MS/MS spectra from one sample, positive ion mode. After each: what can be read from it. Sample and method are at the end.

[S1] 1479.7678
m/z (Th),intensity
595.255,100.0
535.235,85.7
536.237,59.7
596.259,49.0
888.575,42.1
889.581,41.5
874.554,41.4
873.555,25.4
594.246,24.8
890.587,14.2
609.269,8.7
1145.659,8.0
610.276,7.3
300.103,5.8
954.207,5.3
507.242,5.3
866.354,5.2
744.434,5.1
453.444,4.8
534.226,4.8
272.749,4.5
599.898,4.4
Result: No annotation. Retention time: 12.1 min.

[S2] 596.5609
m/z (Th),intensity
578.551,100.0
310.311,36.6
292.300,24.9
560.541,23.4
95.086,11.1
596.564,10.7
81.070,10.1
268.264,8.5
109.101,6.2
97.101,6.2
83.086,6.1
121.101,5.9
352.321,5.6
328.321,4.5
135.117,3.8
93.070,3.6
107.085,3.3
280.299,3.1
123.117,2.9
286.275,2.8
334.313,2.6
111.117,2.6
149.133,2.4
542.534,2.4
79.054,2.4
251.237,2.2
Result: Lipid Cer 37:1;O3 (C37H73NO4, [M+H]+); chains and positions are not fixed. Estimated probability 0.95. Retention time: 11.3 min.
Peak formulas, by exact mass: 81.070 C6H9+; 83.086 C6H11+; 95.086 C7H11+; 97.101 C7H13+; 109.101 C8H13+; 121.101 C9H13+; 268.264 C17H34NO+; 292.300 C20H38N+; 310.311 C20H40NO+; 328.321 C20H42NO2+; 352.321 C22H42NO2+; 560.541 C37H70NO2+ loss of 2 H2O; 578.551 C37H72NO3+ loss of H2O; 596.564 precursor

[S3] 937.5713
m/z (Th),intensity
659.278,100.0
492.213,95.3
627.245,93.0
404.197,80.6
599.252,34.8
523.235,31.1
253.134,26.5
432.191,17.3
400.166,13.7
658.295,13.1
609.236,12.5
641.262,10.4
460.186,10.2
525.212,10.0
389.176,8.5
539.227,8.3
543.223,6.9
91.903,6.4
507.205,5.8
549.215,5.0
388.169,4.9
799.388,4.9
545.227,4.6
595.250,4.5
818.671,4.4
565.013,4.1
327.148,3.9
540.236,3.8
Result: Not annotated. Retention time: 11.5 min.

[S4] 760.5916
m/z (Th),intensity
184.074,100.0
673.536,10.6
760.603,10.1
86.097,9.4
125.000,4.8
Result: C42H83NO8P+; most likely C42H82NO8P as [M+H]+. No structure assigned. Likely class: Glycerophospholipids. Estimated probability 0.93. Retention time: 9.9 min.
Peak formulas, by exact mass: 86.097 C5H12N+; 125.000 C2H6O4P+; 184.074 C5H15NO4P+

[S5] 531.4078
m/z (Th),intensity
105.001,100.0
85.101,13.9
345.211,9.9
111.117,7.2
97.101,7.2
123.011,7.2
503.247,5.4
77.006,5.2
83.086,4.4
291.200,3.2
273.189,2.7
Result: C30H59O5S+; most likely C30H58O5S as [M+H]+. No structure assigned. Likely class: Carboxylic acids and derivatives. Estimated probability 0.97. Retention time: 10.5 min.
Possible structures for C30H58O5S [M+H]+ (probability): Didodecyl 3,3'-sulphinylbispropionate, CCCCCCCCCCCCOC(=O)CC[S+]([O-])CCC(=O)OCCCCCCCCCCCC: 0.44; CCCCCCCCCCCCOC(=O)CCSCCC(=O)OCCCCCCC(O)CCCCC: 0.04; CCCCCCCCCCCCOC(=O)CCSCC(O)C(=O)OCCCCCCCCCCCC: 0.03; CCCCCCCCCCCCOC(=O)CCSCCC(=O)OCCCCCCCCCCCCO (in silico): 0.03; none of these: 0.46
Peak formulas, by exact mass: 77.006 C2H5OS+; 83.086 C6H11+; 85.101 C6H13+; 97.101 C7H13+; 105.001 C3H5O2S+; 111.117 C8H15+; 123.011 C3H7O3S+; 345.211 C18H33O4S+ loss of C12H26O

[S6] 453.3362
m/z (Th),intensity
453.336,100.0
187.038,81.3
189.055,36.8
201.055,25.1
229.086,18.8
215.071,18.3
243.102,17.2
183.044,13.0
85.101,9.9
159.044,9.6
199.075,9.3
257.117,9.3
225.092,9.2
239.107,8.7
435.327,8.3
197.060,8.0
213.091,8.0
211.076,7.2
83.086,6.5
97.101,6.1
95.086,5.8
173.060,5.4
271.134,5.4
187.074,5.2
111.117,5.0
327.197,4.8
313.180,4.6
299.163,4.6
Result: Best ion formula, uncertain: C30H45O3+. Likely class: Prenol lipids. Estimated probability 0.87. Retention time: 10.5 min.
Peak formulas, by exact mass: 83.086 C6H11+; 85.101 C6H13+; 95.086 C7H11+; 97.101 C7H13+; 111.117 C8H15+; 159.044 C10H7O2+; 173.060 C11H9O2+; 183.044 C12H7O2+; 187.038 C11H7O3+; 189.055 C11H9O3+; 197.060 C13H9O2+; 199.075 C13H11O2+; 201.055 C12H9O3+; 211.076 C14H11O2+; 213.091 C14H13O2+; 215.071 C13H11O3+; 225.092 C15H13O2+; 229.086 C14H13O3+; 239.107 C16H15O2+; 243.102 C15H15O3+; 257.117 C16H17O3+ loss of C14H28; 271.134 C17H19O3+ loss of C13H26; 299.163 C19H23O3+ loss of C11H22; 313.180 C20H25O3+ loss of C10H20; 327.197 C21H27O3+ loss of C9H18; 435.327 C30H43O2+ loss of H2O; 453.336 precursor

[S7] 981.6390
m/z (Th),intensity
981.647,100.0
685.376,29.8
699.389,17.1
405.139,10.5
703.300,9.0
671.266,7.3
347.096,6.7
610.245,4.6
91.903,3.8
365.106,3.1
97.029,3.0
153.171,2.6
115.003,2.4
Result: Unknown. Retention time: 11.4 min.

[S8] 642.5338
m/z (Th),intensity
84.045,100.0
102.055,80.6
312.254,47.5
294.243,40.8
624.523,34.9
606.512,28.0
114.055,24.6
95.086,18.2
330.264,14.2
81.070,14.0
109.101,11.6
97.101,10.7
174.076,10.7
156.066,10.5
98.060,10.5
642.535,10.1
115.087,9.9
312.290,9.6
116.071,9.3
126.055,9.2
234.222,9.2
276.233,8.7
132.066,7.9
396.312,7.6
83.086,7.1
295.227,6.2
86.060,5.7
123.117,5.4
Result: The ion is C37H72NO7+. Estimated probability 0.98. Retention time: 9.8 min.
Peak formulas, by exact mass: 81.070 C6H9+; 83.086 C6H11+; 84.045 C4H6NO+; 86.060 C4H8NO+; 95.086 C7H11+; 97.101 C7H13+; 98.060 C5H8NO+; 102.055 C4H8NO2+; 109.101 C8H13+; 114.055 C5H8NO2+; 116.071 C5H10NO2+; 123.117 C9H15+; 126.055 C6H8NO2+; 132.066 C5H10NO3+; 156.066 C7H10NO3+; 174.076 C7H12NO4+; 234.222 C16H28N+; 276.233 C18H30NO+; 294.243 C18H32NO2+; 295.227 C18H31O3+; 312.254 C18H34NO3+; 312.290 C19H38NO2+; 330.264 C18H36NO4+; 396.312 C23H42NO4+; 606.512 C37H68NO5+ loss of 2 H2O; 624.523 C37H70NO6+ loss of H2O; 642.535 precursor

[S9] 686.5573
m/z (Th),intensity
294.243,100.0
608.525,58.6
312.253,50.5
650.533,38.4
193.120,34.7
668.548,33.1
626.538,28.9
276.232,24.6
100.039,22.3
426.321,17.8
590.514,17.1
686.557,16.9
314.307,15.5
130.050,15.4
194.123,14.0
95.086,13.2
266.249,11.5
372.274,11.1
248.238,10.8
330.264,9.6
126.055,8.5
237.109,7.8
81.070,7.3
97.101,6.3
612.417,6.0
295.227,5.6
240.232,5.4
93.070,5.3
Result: C39H76NO8+; most likely C39H75NO8 as [M+H]+. No structure assigned. Estimated probability 0.73. Retention time: 10.4 min.
Peak formulas, by exact mass: 81.070 C6H9+; 93.070 C7H9+; 95.086 C7H11+; 97.101 C7H13+; 100.039 C4H6NO2+; 126.055 C6H8NO2+; 130.050 C5H8NO3+; 240.232 C15H30NO+; 248.238 C17H30N+; 266.249 C17H32NO+; 276.232 C18H30NO+; 294.243 C18H32NO2+; 295.227 C18H31O3+; 312.253 C18H34NO3+; 314.307 C19H40NO2+; 330.264 C18H36NO4+; 372.274 C20H38NO5+; 426.321 C24H44NO5+; 590.514 C37H68NO4+ loss of C2H8O4; 608.525 C37H70NO5+ loss of C2H6O3; 626.538 C37H72NO6+ loss of C2H4O2; 650.533 C39H72NO6+ loss of 2 H2O; 668.548 C39H74NO7+ loss of H2O; 686.557 precursor

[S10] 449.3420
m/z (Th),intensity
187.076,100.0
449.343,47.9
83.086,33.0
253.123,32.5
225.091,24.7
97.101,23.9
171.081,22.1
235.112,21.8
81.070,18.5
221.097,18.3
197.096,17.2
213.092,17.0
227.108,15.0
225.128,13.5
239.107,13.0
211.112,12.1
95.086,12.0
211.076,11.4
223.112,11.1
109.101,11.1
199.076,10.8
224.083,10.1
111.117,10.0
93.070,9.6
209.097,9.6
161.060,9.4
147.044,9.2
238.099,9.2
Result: C31H45O2+; most likely C31H44O2 as [M+H]+. No structure assigned. Likely class: Prenol lipids. Estimated probability 0.71. Retention time: 10.2 min.
Possible structures (probability): CC(=CCC1=C(C)C(=O)c2ccccc2C1=O)CCC=C(C)CCCC(C)CCCC(C)C as [M+H]+: 0.30; CC1=C(C=CC(C)(O)CCCC(C)CCCC(C)CCCC(C)C)C(=O)c2ccccc2C1=O as [M+H-H2O]+: 0.04; none of these: 0.66
Peak formulas, by exact mass: 81.070 C6H9+; 83.086 C6H11+; 93.070 C7H9+; 95.086 C7H11+; 97.101 C7H13+; 109.101 C8H13+; 111.117 C8H15+; 147.044 C9H7O2+; 161.060 C10H9O2+; 171.081 C12H11O+; 187.076 C12H11O2+; 197.096 C14H13O+; 199.076 C13H11O2+; 209.097 C15H13O+; 211.076 C14H11O2+; 211.112 C15H15O+; 213.092 C14H13O2+; 221.097 C16H13O+; 223.112 C16H15O+; 224.083 C15H12O2+•; 225.091 C15H13O2+; 225.128 C16H17O+; 227.108 C15H15O2+; 235.112 C17H15O+; 239.107 C16H15O2+; 253.123 C17H17O2+ loss of C14H28; 449.343 precursor

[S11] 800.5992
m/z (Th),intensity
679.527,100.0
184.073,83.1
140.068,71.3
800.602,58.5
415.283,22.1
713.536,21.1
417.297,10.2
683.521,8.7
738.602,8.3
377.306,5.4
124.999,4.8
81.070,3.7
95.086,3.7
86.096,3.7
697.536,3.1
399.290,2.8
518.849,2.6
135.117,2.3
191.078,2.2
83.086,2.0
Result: Unassigned. Retention time: 10.1 min.

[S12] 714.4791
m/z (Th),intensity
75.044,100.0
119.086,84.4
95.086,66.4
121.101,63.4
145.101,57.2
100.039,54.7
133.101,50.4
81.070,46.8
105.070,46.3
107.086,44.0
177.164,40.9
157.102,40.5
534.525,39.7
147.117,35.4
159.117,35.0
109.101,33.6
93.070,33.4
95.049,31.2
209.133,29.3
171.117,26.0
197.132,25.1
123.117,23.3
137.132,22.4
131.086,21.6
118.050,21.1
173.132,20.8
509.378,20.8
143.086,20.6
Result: The ion is best explained as C38H68NO11+. Retention time: 10.1 min.
Peak formulas, by exact mass: 75.044 C3H7O2+; 81.070 C6H9+; 93.070 C7H9+; 95.049 C6H7O+; 95.086 C7H11+; 100.039 C4H6NO2+; 105.070 C8H9+; 107.086 C8H11+; 109.101 C8H13+; 118.050 C4H8NO3+; 119.086 C9H11+; 121.101 C9H13+; 123.117 C9H15+; 131.086 C10H11+; 133.101 C10H13+; 137.132 C10H17+; 143.086 C11H11+; 145.101 C11H13+; 147.117 C11H15+; 157.102 C12H13+; 159.117 C12H15+; 171.117 C13H15+; 173.132 C13H17+; 177.164 C13H21+; 197.132 C15H17+; 209.133 C16H17+

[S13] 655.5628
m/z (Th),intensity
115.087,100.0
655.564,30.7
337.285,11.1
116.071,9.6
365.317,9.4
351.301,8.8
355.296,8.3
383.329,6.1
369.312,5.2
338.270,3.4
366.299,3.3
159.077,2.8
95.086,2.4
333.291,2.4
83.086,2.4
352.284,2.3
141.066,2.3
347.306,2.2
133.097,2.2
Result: C38H75N2O6+; most likely C38H74N2O6 as [M+H]+. No structure assigned. Likely class: Carboxylic acids and derivatives. Estimated probability 0.96. Retention time: 11.7 min.
Possible structures for C38H74N2O6 [M+H]+ (probability): CC(C)CCCCCCCCCCCC(CC(=O)NC(CCCN)C(=O)O)OC(=O)CC(O)CCCCCCCCCCC(C)C (in silico): 0.09; CC(C)CCCCCCCCCCCC(O)CC(=O)NC(CCCNC(=O)CC(O)CCCCCCCCCCC(C)C)C(=O)O (in silico): 0.03; none of these: 0.88
Peak formulas, by exact mass: 115.087 C5H11N2O+; 116.071 C5H10NO2+; 337.285 C20H37N2O2+; 351.301 C21H39N2O2+; 355.296 C20H39N2O3+; 365.317 C22H41N2O2+; 369.312 C21H41N2O3+; 383.329 C22H43N2O3+; 655.564 precursor

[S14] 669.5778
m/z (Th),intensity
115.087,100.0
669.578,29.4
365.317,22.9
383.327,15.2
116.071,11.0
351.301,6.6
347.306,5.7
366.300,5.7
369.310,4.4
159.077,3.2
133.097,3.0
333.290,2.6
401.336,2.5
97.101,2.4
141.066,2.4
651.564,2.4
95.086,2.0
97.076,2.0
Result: C39H77N2O6+; most likely C39H76N2O6 as [M+H]+. No structure assigned. Likely class: Carboxylic acids and derivatives. Estimated probability 0.96. Retention time: 11.9 min.
Possible structures for C39H76N2O6 [M+H]+ (probability): CCCCCCCCCCCCCCCC(CC(=O)NC(CCCN)C(=O)O)OC(=O)CC(O)CCCCCCCCCCCCC (in silico): 0.06; CC(C)CCCCCCCCCCCC(O)CC(=O)OC(CCCCCCCCCCCC(C)C)CC(=O)NC(CCCN)C(=O)O (in silico): 0.04; none of these: 0.90
Peak formulas, by exact mass: 115.087 C5H11N2O+; 116.071 C5H10NO2+; 347.306 C22H39N2O+; 351.301 C21H39N2O2+; 365.317 C22H41N2O2+; 366.300 C22H40NO3+; 369.310 C21H41N2O3+; 383.327 C22H43N2O3+; 669.578 precursor

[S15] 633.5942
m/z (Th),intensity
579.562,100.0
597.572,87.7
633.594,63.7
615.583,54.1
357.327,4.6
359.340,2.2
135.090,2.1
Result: Best ion formula, uncertain: C40H77N2O3+. Estimated probability 0.61. Retention time: 11.5 min.
Peak formulas, by exact mass: 579.562 C40H71N2+ loss of 3 H2O; 597.572 C40H73N2O+ loss of 2 H2O; 615.583 C40H75N2O2+ loss of H2O; 633.594 precursor

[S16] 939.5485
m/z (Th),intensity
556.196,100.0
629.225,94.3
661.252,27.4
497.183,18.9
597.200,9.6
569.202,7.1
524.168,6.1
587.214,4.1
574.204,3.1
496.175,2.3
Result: No confident match or formula. Retention time: 10.6 min.

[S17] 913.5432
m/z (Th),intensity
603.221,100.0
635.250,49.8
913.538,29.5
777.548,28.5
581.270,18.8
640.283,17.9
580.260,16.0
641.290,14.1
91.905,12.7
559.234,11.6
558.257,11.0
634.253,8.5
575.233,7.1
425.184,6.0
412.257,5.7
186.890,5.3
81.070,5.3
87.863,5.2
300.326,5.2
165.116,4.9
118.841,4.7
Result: No annotation. Retention time: 11.1 min.

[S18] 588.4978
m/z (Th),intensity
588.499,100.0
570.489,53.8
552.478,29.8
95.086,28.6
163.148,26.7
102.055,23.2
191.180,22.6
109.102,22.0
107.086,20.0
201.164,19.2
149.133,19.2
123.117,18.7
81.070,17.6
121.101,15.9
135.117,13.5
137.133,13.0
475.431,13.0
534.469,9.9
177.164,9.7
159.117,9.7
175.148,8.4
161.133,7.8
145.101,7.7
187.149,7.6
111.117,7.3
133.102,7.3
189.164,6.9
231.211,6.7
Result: C37H66NO4+; most likely C37H65NO4 as [M+H]+. No structure assigned. Likely class: Prenol lipids. Estimated probability 0.88. Retention time: 10.1 min.
Possible structures for C37H65NO4 [M+H]+ (probability): CC(=O)NCC(O)C(O)C(O)CCC(C)C1CCC2(C)C1CCC1(C)C2CCC2C3(C)CCCC(C)(C)C3CCC21C (in silico): 0.15; CC(=O)OC(CN)C(O)C(O)CCC(C)C1CCC2(C)C1CCC1(C)C2CCC2C3(C)CCCC(C)(C)C3CCC21C: 0.07; none of these: 0.78
Peak formulas, by exact mass: 81.070 C6H9+; 95.086 C7H11+; 102.055 C4H8NO2+; 107.086 C8H11+; 109.102 C8H13+; 111.117 C8H15+; 121.101 C9H13+; 123.117 C9H15+; 133.102 C10H13+; 135.117 C10H15+; 137.133 C10H17+; 145.101 C11H13+; 149.133 C11H17+; 159.117 C12H15+; 161.133 C12H17+; 163.148 C12H19+; 175.148 C13H19+; 177.164 C13H21+; 187.149 C14H19+; 189.164 C14H21+; 191.180 C14H23+; 201.164 C15H21+; 231.211 C17H27+; 475.431 C35H55+ loss of C2H11NO4; 534.469 C37H60NO+ loss of 3 H2O; 552.478 C37H62NO2+ loss of 2 H2O; 570.489 C37H64NO3+ loss of H2O; 588.499 precursor

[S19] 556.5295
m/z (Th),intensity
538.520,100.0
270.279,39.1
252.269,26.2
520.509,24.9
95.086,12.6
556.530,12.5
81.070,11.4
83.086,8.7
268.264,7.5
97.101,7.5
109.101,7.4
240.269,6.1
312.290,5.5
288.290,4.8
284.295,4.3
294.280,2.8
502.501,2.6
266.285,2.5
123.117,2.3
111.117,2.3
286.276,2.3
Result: C34H70NO4+; most likely C34H69NO4 as [M+H]+. No structure assigned. Likely class: Sphingolipids. Estimated probability 0.99. Retention time: 10.7 min.
Peak formulas, by exact mass: 81.070 C6H9+; 83.086 C6H11+; 95.086 C7H11+; 97.101 C7H13+; 109.101 C8H13+; 240.269 C16H34N+; 252.269 C17H34N+; 268.264 C17H34NO+; 270.279 C17H36NO+; 284.295 C18H38NO+; 288.290 C17H38NO2+; 312.290 C19H38NO2+; 520.509 C34H66NO2+ loss of 2 H2O; 538.520 C34H68NO3+ loss of H2O; 556.530 precursor

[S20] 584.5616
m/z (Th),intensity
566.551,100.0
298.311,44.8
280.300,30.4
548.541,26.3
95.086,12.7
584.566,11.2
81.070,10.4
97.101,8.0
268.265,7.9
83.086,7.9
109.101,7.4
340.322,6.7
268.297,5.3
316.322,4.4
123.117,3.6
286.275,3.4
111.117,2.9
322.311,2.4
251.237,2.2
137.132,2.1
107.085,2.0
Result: C36H74NO4+; most likely C36H73NO4 as [M+H]+. No structure assigned. Likely class: Sphingolipids. Estimated probability 0.98. Retention time: 11.7 min.
Peak formulas, by exact mass: 81.070 C6H9+; 83.086 C6H11+; 95.086 C7H11+; 97.101 C7H13+; 109.101 C8H13+; 268.265 C17H34NO+; 280.300 C19H38N+; 298.311 C19H40NO+; 316.322 C19H42NO2+; 340.322 C21H42NO2+; 548.541 C36H70NO2+ loss of 2 H2O; 566.551 C36H72NO3+ loss of H2O; 584.566 precursor

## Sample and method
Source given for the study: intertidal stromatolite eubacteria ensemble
MS platform: Q Exactive
Preparation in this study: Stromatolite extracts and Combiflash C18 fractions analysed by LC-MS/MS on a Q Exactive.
Material: stromatolite
Setting: intertidal pool
Flag: 3
Dataset: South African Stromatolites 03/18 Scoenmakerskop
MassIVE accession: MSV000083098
